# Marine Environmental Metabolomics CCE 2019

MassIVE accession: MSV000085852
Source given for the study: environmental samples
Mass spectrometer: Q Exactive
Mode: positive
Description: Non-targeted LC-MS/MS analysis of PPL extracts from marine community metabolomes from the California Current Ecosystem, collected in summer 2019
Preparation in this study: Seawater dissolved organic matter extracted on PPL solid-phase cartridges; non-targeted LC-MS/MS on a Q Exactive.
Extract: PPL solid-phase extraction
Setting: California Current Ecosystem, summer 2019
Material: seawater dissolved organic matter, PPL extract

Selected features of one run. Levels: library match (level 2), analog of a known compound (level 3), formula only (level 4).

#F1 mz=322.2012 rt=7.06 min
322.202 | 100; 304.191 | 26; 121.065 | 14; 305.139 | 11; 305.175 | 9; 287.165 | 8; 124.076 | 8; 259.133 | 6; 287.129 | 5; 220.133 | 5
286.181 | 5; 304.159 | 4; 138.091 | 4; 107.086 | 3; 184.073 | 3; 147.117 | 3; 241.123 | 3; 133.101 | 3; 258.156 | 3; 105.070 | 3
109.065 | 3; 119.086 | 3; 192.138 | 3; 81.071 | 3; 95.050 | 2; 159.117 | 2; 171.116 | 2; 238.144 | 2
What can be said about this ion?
The ion is C18H28NO4+.
Peak formulas, by exact mass: 322.202 = C18H28NO4+ (precursor); 305.175 = C18H25O4+ (NH3 lost); 304.191 = C18H26NO3+ (H2O lost); 287.165 = C18H23O3+ (H2O + NH3 lost); 286.181 = C18H24NO2+ (2 H2O lost); 241.123 = C16H17O2+ (C2H11NO2 lost); 238.144 = C13H20NO3+ (C5H8O lost); 220.133 = C13H18NO2+; 192.138 = C12H18NO+; 184.073 = C9H12O4+•; 159.117 = C12H15+; 147.117 = C11H15+; 138.091 = C8H12NO+; 124.076 = C7H10NO+; 121.065 = C8H9O+; 119.086 = C9H11+; 109.065 = C7H9O+; 107.086 = C8H11+; 105.070 = C8H9+; 95.050 = C6H7O+; 81.071 = C6H9+

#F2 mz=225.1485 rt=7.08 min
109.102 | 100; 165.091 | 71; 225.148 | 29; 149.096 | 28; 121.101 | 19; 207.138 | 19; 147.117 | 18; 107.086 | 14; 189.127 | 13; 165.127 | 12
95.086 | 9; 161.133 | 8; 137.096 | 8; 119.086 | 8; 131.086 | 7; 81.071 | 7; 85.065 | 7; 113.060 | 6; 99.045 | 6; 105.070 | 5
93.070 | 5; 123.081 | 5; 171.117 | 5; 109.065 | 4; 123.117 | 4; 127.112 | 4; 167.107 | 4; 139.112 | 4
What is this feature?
Ion C13H21O3+, likely [M+H]+ of C13H20O3; structure open.
Peak formulas, by exact mass: 225.148 = C13H21O3+ (precursor); 207.138 = C13H19O2+ (H2O lost); 189.127 = C13H17O+ (2 H2O lost); 171.117 = C13H15+ (3 H2O lost); 167.107 = C10H15O2+ (C3H6O lost); 165.127 = C11H17O+ (C2H4O2 lost); 165.091 = C10H13O2+ (C3H8O lost); 161.133 = C12H17+ (CH2O2 + H2O lost); 149.096 = C10H13O+ (C3H8O2 lost); 147.117 = C11H15+ (C2H6O3 lost); 137.096 = C9H13O+ (C4H8O2 lost); 131.086 = C10H11+ (C3H10O3 lost); 127.112 = C8H15O+ (C5H6O2 lost); 123.117 = C9H15+; 123.081 = C8H11O+; 121.101 = C9H13+; 119.086 = C9H11+; 113.060 = C6H9O2+; 109.102 = C8H13+; 109.065 = C7H9O+; 107.086 = C8H11+; 105.070 = C8H9+; 99.045 = C5H7O2+; 95.086 = C7H11+; 93.070 = C7H9+; 85.065 = C5H9O+; 81.071 = C6H9+

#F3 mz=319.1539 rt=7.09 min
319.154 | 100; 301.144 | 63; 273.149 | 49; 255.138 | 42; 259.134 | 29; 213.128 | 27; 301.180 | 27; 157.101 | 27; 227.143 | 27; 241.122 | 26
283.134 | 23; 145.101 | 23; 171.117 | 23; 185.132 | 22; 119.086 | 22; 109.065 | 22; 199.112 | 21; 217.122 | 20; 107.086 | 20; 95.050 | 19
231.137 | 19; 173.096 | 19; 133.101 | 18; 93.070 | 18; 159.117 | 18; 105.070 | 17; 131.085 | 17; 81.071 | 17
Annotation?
The ion is C18H23O5+.
Peak formulas, by exact mass: 319.154 = C18H23O5+ (precursor); 301.144 = C18H21O4+ (H2O lost); 283.134 = C18H19O3+ (2 H2O lost); 273.149 = C17H21O3+ (CH2O2 lost); 259.134 = C16H19O3+ (C2H4O2 lost); 241.122 = C16H17O2+ (C2H6O3 lost); 213.128 = C15H17O+; 199.112 = C14H15O+; 185.132 = C14H17+; 173.096 = C12H13O+; 171.117 = C13H15+; 159.117 = C12H15+; 157.101 = C12H13+; 131.085 = C10H11+; 119.086 = C9H11+; 109.065 = C7H9O+; 107.086 = C8H11+; 105.070 = C8H9+; 95.050 = C6H7O+; 93.070 = C7H9+; 81.071 = C6H9+

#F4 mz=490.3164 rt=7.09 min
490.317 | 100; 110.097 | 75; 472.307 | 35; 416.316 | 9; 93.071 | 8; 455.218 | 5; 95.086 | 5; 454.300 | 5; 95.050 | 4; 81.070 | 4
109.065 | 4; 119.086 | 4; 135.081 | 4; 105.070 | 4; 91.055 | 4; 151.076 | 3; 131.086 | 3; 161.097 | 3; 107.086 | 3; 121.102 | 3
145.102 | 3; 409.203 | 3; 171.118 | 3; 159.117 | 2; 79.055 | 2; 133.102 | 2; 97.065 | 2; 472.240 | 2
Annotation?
The ion is C28H44NO6+.
Peak formulas, by exact mass: 490.317 = C28H44NO6+ (precursor); 472.307 = C28H42NO5+ (H2O lost); 151.076 = C9H11O2+; 135.081 = C9H11O+; 119.086 = C9H11+; 110.097 = C7H12N+; 109.065 = C7H9O+; 105.070 = C8H9+; 95.086 = C7H11+; 95.050 = C6H7O+; 93.071 = C7H9+; 91.055 = C7H7+; 81.070 = C6H9+

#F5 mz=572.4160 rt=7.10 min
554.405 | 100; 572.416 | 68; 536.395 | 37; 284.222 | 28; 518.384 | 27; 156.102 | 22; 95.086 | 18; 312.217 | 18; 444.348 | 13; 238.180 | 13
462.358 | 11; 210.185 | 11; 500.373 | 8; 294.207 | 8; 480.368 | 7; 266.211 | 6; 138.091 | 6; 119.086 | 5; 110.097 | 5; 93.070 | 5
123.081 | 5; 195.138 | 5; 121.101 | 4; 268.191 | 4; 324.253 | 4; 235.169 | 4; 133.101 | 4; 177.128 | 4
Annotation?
Ion C31H58NO8+, likely [M+H]+ of C31H57NO8; structure open.
Peak formulas, by exact mass: 572.416 = C31H58NO8+ (precursor); 554.405 = C31H56NO7+ (H2O lost); 536.395 = C31H54NO6+ (2 H2O lost); 518.384 = C31H52NO5+ (3 H2O lost); 444.348 = C28H46NO3+; 294.207 = C17H28NO3+; 284.222 = C16H30NO3+; 268.191 = C15H26NO3+; 238.180 = C14H24NO2+; 210.185 = C13H24NO+; 195.138 = C12H19O2+; 177.128 = C12H17O+; 156.102 = C8H14NO2+; 138.091 = C8H12NO+; 123.081 = C8H11O+; 121.101 = C9H13+; 119.086 = C9H11+; 110.097 = C7H12N+; 95.086 = C7H11+; 93.070 = C7H9+

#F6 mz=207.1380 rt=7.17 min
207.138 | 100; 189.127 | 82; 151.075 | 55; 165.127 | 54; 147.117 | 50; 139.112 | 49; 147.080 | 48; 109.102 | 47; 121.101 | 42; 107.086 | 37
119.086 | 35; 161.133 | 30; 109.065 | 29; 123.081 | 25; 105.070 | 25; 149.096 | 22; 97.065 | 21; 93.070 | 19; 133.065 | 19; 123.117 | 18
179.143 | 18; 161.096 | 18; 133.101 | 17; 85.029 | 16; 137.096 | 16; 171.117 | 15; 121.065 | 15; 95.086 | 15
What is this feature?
The ion is C13H19O2+.
Peak formulas, by exact mass: 207.138 = C13H19O2+ (precursor); 189.127 = C13H17O+ (H2O lost); 179.143 = C12H19O+ (CO lost); 171.117 = C13H15+ (2 H2O lost); 165.127 = C11H17O+ (C2H2O lost); 161.133 = C12H17+ (CH2O2 lost); 161.096 = C11H13O+ (C2H6O lost); 151.075 = C9H11O2+ (C4H8 lost); 149.096 = C10H13O+ (C3H6O lost); 147.117 = C11H15+ (C2H4O2 lost); 147.080 = C10H11O+ (C3H8O lost); 139.112 = C9H15O+ (C4H4O lost); 137.096 = C9H13O+ (C4H6O lost); 133.065 = C9H9O+ (C4H10O lost); 123.117 = C9H15+ (C4H4O2 lost); 123.081 = C8H11O+ (C5H8O lost); 121.101 = C9H13+ (C4H6O2 lost); 121.065 = C8H9O+ (C5H10O lost); 119.086 = C9H11+ (C4H8O2 lost); 109.102 = C8H13+ (C5H6O2 lost); 109.065 = C7H9O+ (C6H10O lost); 107.086 = C8H11+; 105.070 = C8H9+; 97.065 = C6H9O+; 95.086 = C7H11+; 93.070 = C7H9+; 85.029 = C4H5O2+

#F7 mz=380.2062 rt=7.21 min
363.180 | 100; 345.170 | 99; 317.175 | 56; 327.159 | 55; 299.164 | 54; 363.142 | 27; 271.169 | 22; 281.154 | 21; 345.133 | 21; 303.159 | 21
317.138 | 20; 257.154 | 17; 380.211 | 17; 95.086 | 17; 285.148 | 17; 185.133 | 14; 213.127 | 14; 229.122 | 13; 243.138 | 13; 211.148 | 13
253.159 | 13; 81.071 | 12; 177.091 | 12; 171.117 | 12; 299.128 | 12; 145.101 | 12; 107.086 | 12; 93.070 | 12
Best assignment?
Ion C20H30NO6+, likely [M+NH4]+ of C20H26O6; structure open.
Peak formulas, by exact mass: 380.211 = C20H30NO6+ (precursor); 363.180 = C20H27O6+ (NH3 lost); 317.175 = C19H25O4+ (CH5NO2 lost); 299.164 = C19H23O3+ (CH7NO3 lost); 281.154 = C19H21O2+ (CH9NO4 lost); 271.169 = C18H23O2+; 257.154 = C17H21O2+; 253.159 = C18H21O+; 243.138 = C16H19O2+; 229.122 = C15H17O2+; 213.127 = C15H17O+; 211.148 = C16H19+; 185.133 = C14H17+; 177.091 = C11H13O2+; 171.117 = C13H15+; 107.086 = C8H11+; 95.086 = C7H11+; 93.070 = C7H9+; 81.071 = C6H9+

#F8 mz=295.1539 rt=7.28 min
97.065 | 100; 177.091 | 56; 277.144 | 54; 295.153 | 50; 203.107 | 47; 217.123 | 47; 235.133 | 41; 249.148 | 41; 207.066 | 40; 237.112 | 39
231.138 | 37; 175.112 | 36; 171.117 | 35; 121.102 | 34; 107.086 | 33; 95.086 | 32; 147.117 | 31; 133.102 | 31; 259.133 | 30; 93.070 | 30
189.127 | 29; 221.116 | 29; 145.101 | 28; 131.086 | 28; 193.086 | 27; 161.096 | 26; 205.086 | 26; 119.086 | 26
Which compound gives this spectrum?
The ion is C16H23O5+.
Peak formulas, by exact mass: 295.153 = C16H23O5+ (precursor); 277.144 = C16H21O4+ (H2O lost); 259.133 = C16H19O3+ (2 H2O lost); 237.112 = C13H17O4+ (C3H6O lost); 235.133 = C14H19O3+ (C2H4O2 lost); 231.138 = C15H19O2+ (CH2O2 + H2O lost); 217.123 = C14H17O2+ (C2H6O3 lost); 207.066 = C11H11O4+ (C5H12O lost); 205.086 = C12H13O3+ (C4H10O2 lost); 203.107 = C13H15O2+ (C3H8O3 lost); 193.086 = C11H13O3+; 189.127 = C13H17O+; 177.091 = C11H13O2+; 175.112 = C12H15O+; 171.117 = C13H15+; 161.096 = C11H13O+; 147.117 = C11H15+; 131.086 = C10H11+; 121.102 = C9H13+; 119.086 = C9H11+; 107.086 = C8H11+; 97.065 = C6H9O+; 95.086 = C7H11+; 93.070 = C7H9+

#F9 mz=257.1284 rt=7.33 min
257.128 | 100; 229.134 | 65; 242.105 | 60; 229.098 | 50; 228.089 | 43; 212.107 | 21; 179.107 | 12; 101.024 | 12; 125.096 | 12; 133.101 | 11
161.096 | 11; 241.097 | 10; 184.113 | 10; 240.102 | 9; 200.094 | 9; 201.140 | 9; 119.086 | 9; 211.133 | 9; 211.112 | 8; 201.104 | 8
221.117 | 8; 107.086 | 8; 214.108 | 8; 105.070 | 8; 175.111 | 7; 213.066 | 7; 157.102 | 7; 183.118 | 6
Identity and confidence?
The ion is C15H17N2O2+.
Peak formulas, by exact mass: 257.128 = C15H17N2O2+ (precursor); 242.105 = C14H14N2O2+•; 240.102 = C15H14NO2+ (NH3 lost); 229.134 = C14H17N2O+ (CO lost); 229.098 = C13H13N2O2+ (C2H4 lost); 228.089 = C13H12N2O2+•; 213.066 = C12H9N2O2+ (C3H8 lost); 212.107 = C14H14NO+ (CH3NO lost); 201.140 = C13H17N2+ (C2O2 lost); 184.113 = C13H14N+ (C2H3NO2 lost); 183.118 = C14H15+ (CH2N2O2 lost); 179.107 = C11H15O2+ (C4H2N2 lost); 175.111 = C12H15O+ (C3H2N2O lost); 161.096 = C11H13O+ (C4H4N2O lost); 157.102 = C12H13+; 125.096 = C8H13O+; 119.086 = C9H11+; 107.086 = C8H11+; 105.070 = C8H9+

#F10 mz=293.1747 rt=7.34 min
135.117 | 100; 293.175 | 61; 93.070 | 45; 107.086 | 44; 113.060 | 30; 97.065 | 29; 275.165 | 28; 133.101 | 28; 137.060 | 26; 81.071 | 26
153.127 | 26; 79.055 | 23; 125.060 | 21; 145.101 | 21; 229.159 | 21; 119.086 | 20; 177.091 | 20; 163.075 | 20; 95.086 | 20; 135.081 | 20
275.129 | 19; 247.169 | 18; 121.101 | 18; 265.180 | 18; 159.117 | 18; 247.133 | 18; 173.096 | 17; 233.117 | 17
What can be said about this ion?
The ion is C17H25O4+.
Peak formulas, by exact mass: 293.175 = C17H25O4+ (precursor); 275.165 = C17H23O3+ (H2O lost); 247.169 = C16H23O2+ (CH2O2 lost); 247.133 = C15H19O3+ (C2H6O lost); 233.117 = C14H17O3+ (C3H8O lost); 229.159 = C16H21O+ (CH2O2 + H2O lost); 177.091 = C11H13O2+; 173.096 = C12H13O+; 163.075 = C10H11O2+; 159.117 = C12H15+; 153.127 = C10H17O+; 137.060 = C8H9O2+; 135.117 = C10H15+; 135.081 = C9H11O+; 125.060 = C7H9O2+; 121.101 = C9H13+; 119.086 = C9H11+; 113.060 = C6H9O2+; 107.086 = C8H11+; 97.065 = C6H9O+; 95.086 = C7H11+; 93.070 = C7H9+; 81.071 = C6H9+; 79.055 = C6H7+

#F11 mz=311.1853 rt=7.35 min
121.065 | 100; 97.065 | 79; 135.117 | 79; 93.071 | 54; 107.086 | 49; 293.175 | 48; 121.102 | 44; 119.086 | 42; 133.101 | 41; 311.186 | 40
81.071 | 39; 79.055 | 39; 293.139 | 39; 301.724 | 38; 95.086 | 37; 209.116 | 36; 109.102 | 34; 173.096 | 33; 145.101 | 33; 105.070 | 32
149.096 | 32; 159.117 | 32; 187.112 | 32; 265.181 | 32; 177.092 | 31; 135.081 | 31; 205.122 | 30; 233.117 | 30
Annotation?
The ion is C17H27O5+.
Peak formulas, by exact mass: 311.186 = C17H27O5+ (precursor); 293.175 = C17H25O4+ (H2O lost); 265.181 = C16H25O3+ (CH2O2 lost); 205.122 = C13H17O2+; 177.092 = C11H13O2+; 159.117 = C12H15+; 149.096 = C10H13O+; 135.117 = C10H15+; 135.081 = C9H11O+; 121.102 = C9H13+; 121.065 = C8H9O+; 119.086 = C9H11+; 109.102 = C8H13+; 107.086 = C8H11+; 105.070 = C8H9+; 97.065 = C6H9O+; 95.086 = C7H11+; 93.071 = C7H9+; 81.071 = C6H9+; 79.055 = C6H7+

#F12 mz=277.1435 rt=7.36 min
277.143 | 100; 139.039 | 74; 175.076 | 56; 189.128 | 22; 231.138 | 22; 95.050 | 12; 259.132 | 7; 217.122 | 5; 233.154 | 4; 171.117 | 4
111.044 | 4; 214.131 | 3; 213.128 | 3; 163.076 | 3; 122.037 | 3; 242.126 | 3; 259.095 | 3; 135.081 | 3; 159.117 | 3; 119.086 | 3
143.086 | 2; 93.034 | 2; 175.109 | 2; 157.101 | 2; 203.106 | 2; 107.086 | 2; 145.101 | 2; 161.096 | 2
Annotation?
The ion is C16H21O4+.
Peak formulas, by exact mass: 277.143 = C16H21O4+ (precursor); 233.154 = C15H21O2+ (CO2 lost); 231.138 = C15H19O2+ (CH2O2 lost); 217.122 = C14H17O2+ (C2H4O2 lost); 213.128 = C15H17O+ (CH2O2 + H2O lost); 189.128 = C13H17O+ (C3H4O3 lost); 175.076 = C11H11O2+; 171.117 = C13H15+; 163.076 = C10H11O2+; 139.039 = C7H7O3+; 111.044 = C6H7O2+; 95.050 = C6H7O+

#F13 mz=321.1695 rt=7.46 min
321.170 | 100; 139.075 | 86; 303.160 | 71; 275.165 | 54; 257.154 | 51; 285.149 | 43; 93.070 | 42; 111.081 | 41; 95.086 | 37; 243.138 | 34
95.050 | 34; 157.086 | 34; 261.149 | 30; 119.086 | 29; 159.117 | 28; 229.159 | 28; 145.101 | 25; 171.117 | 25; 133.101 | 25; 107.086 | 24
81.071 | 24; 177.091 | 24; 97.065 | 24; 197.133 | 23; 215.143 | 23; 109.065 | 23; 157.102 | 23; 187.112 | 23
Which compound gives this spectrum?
Ion C18H25O5+, likely [M+H]+ of C18H24O5; structure open.
Peak formulas, by exact mass: 321.170 = C18H25O5+ (precursor); 303.160 = C18H23O4+ (H2O lost); 285.149 = C18H21O3+ (2 H2O lost); 275.165 = C17H23O3+ (CH2O2 lost); 261.149 = C16H21O3+ (C2H4O2 lost); 257.154 = C17H21O2+ (CH2O2 + H2O lost); 229.159 = C16H21O+ (C2H4O4 lost); 215.143 = C15H19O+; 197.133 = C15H17+; 187.112 = C13H15O+; 177.091 = C11H13O2+; 171.117 = C13H15+; 159.117 = C12H15+; 157.102 = C12H13+; 157.086 = C8H13O3+; 139.075 = C8H11O2+; 119.086 = C9H11+; 111.081 = C7H11O+; 109.065 = C7H9O+; 107.086 = C8H11+; 97.065 = C6H9O+; 95.086 = C7H11+; 95.050 = C6H7O+; 93.070 = C7H9+; 81.071 = C6H9+

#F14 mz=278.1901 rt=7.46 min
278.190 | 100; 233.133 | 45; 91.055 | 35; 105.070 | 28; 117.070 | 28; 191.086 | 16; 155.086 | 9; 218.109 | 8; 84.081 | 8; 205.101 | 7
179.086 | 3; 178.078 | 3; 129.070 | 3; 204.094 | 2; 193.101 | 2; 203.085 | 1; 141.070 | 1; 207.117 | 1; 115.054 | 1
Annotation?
Amitriptyline, C20H23N, [M+H]+, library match (level 2). SMILES CN(C)CCC=C1c2ccccc2CCc2ccccc21.
Peak formulas, by exact mass: 278.190 = C20H24N+ (precursor); 233.133 = C18H17+ (C2H7N lost); 218.109 = C17H14+•; 207.117 = C16H15+ (C4H9N lost); 205.101 = C16H13+ (C4H11N lost); 193.101 = C15H13+ (C5H11N lost); 191.086 = C15H11+ (C5H13N lost); 179.086 = C14H11+ (C6H13N lost); 155.086 = C12H11+; 141.070 = C11H9+; 129.070 = C10H9+; 117.070 = C9H9+; 115.054 = C9H7+; 105.070 = C8H9+; 91.055 = C7H7+ benzyl/tropylium; 84.081 = C5H10N+

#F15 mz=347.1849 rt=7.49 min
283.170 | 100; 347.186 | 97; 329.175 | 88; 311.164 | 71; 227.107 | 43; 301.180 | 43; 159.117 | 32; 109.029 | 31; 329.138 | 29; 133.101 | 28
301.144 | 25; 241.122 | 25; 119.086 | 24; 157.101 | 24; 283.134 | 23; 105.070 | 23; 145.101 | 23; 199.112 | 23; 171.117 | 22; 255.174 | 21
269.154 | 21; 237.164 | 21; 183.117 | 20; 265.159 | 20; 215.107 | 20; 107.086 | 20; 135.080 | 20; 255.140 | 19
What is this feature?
The ion is C20H27O5+.
Peak formulas, by exact mass: 347.186 = C20H27O5+ (precursor); 329.175 = C20H25O4+ (H2O lost); 301.180 = C19H25O3+ (CH2O2 lost); 301.144 = C18H21O4+ (C2H6O lost); 283.170 = C19H23O2+ (CH2O2 + H2O lost); 283.134 = C18H19O3+ (C2H8O2 lost); 265.159 = C19H21O+ (CH6O4 lost); 255.140 = C17H19O2+ (C3H8O3 lost); 241.122 = C16H17O2+; 237.164 = C18H21+; 227.107 = C15H15O2+; 215.107 = C14H15O2+; 199.112 = C14H15O+; 183.117 = C14H15+; 171.117 = C13H15+; 159.117 = C12H15+; 157.101 = C12H13+; 135.080 = C9H11O+; 119.086 = C9H11+; 109.029 = C6H5O2+; 107.086 = C8H11+; 105.070 = C8H9+

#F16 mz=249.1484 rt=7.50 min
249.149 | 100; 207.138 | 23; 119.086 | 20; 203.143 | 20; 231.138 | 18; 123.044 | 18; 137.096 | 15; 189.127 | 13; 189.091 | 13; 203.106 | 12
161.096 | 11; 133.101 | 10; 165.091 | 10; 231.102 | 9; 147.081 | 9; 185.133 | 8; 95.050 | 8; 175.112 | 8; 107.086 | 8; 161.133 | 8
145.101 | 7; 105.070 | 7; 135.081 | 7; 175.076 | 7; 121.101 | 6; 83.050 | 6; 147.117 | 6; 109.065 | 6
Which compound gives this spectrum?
The ion is C15H21O3+.
Peak formulas, by exact mass: 249.149 = C15H21O3+ (precursor); 207.138 = C13H19O2+ (C2H2O lost); 203.143 = C14H19O+ (CH2O2 lost); 203.106 = C13H15O2+ (C2H6O lost); 189.127 = C13H17O+ (C2H4O2 lost); 189.091 = C12H13O2+ (C3H8O lost); 185.133 = C14H17+ (CH2O2 + H2O lost); 175.112 = C12H15O+ (C3H6O2 lost); 175.076 = C11H11O2+ (C4H10O lost); 165.091 = C10H13O2+ (C5H8O lost); 161.133 = C12H17+ (C3H4O3 lost); 161.096 = C11H13O+ (C4H8O2 lost); 147.117 = C11H15+; 147.081 = C10H11O+; 137.096 = C9H13O+; 135.081 = C9H11O+; 123.044 = C7H7O2+; 121.101 = C9H13+; 119.086 = C9H11+; 109.065 = C7H9O+; 107.086 = C8H11+; 105.070 = C8H9+; 95.050 = C6H7O+; 83.050 = C5H7O+

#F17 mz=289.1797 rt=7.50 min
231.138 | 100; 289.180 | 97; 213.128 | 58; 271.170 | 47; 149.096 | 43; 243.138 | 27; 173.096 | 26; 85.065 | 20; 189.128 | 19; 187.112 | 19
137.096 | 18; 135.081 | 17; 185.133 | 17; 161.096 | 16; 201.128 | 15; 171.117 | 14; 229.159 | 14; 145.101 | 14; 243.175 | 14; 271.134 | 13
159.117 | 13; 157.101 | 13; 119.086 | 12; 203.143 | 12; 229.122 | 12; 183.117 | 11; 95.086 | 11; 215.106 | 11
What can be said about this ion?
The ion is C18H25O3+.
Peak formulas, by exact mass: 289.180 = C18H25O3+ (precursor); 271.170 = C18H23O2+ (H2O lost); 243.175 = C17H23O+ (CH2O2 lost); 243.138 = C16H19O2+ (C2H6O lost); 231.138 = C15H19O2+ (C3H6O lost); 229.159 = C16H21O+ (C2H4O2 lost); 229.122 = C15H17O2+ (C3H8O lost); 213.128 = C15H17O+ (C3H8O2 lost); 203.143 = C14H19O+ (C4H6O2 lost); 201.128 = C14H17O+ (C4H8O2 lost); 189.128 = C13H17O+; 187.112 = C13H15O+; 185.133 = C14H17+; 183.117 = C14H15+; 173.096 = C12H13O+; 171.117 = C13H15+; 161.096 = C11H13O+; 159.117 = C12H15+; 157.101 = C12H13+; 149.096 = C10H13O+; 137.096 = C9H13O+; 135.081 = C9H11O+; 119.086 = C9H11+; 95.086 = C7H11+; 85.065 = C5H9O+

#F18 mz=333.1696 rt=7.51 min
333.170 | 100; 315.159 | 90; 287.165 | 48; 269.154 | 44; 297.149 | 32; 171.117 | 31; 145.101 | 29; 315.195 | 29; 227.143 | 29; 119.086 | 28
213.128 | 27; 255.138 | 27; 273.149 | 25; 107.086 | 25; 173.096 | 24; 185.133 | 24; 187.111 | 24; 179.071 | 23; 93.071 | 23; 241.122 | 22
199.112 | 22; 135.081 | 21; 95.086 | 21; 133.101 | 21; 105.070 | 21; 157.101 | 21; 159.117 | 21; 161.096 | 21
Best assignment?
The ion is C19H25O5+.
Peak formulas, by exact mass: 333.170 = C19H25O5+ (precursor); 315.159 = C19H23O4+ (H2O lost); 297.149 = C19H21O3+ (2 H2O lost); 287.165 = C18H23O3+ (CH2O2 lost); 273.149 = C17H21O3+ (C2H4O2 lost); 269.154 = C18H21O2+ (CH2O2 + H2O lost); 227.143 = C16H19O+; 213.128 = C15H17O+; 199.112 = C14H15O+; 187.111 = C13H15O+; 185.133 = C14H17+; 179.071 = C10H11O3+; 173.096 = C12H13O+; 171.117 = C13H15+; 161.096 = C11H13O+; 159.117 = C12H15+; 157.101 = C12H13+; 135.081 = C9H11O+; 119.086 = C9H11+; 107.086 = C8H11+; 105.070 = C8H9+; 95.086 = C7H11+; 93.071 = C7H9+

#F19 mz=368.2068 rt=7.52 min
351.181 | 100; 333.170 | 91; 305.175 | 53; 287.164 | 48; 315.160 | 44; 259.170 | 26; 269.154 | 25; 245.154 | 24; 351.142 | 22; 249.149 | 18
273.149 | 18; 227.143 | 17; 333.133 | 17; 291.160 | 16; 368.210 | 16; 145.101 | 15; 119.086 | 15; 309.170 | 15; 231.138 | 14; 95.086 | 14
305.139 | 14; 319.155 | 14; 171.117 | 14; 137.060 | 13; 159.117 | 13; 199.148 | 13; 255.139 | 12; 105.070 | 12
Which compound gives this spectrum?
Ion C19H30NO6+, likely [M+NH4]+ of C19H26O6; structure open.
Peak formulas, by exact mass: 368.210 = C19H30NO6+ (precursor); 351.181 = C19H27O6+ (NH3 lost); 333.170 = C19H25O5+ (H2O + NH3 lost); 319.155 = C18H23O5+ (CH7NO lost); 315.160 = C19H23O4+ (2 H2O + NH3 lost); 309.170 = C17H25O5+ (C2H5NO lost); 305.175 = C18H25O4+ (CH5NO2 lost); 305.139 = C17H21O5+ (C2H9NO lost); 291.160 = C17H23O4+ (C2H7NO2 lost); 287.164 = C18H23O3+ (CH7NO3 lost); 273.149 = C17H21O3+ (C2H9NO3 lost); 269.154 = C18H21O2+ (CH9NO4 lost); 259.170 = C17H23O2+; 255.139 = C17H19O2+; 249.149 = C15H21O3+; 245.154 = C16H21O2+; 231.138 = C15H19O2+; 227.143 = C16H19O+; 199.148 = C15H19+; 171.117 = C13H15+; 159.117 = C12H15+; 137.060 = C8H9O2+; 119.086 = C9H11+; 105.070 = C8H9+; 95.086 = C7H11+

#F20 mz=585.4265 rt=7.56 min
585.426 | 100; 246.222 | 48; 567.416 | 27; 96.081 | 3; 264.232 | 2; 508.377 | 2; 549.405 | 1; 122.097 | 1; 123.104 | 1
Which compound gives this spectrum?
The ion is C35H57N2O5+.
Peak formulas, by exact mass: 585.426 = C35H57N2O5+ (precursor); 567.416 = C35H55N2O4+ (H2O lost); 246.222 = C17H28N+; 96.081 = C6H10N+
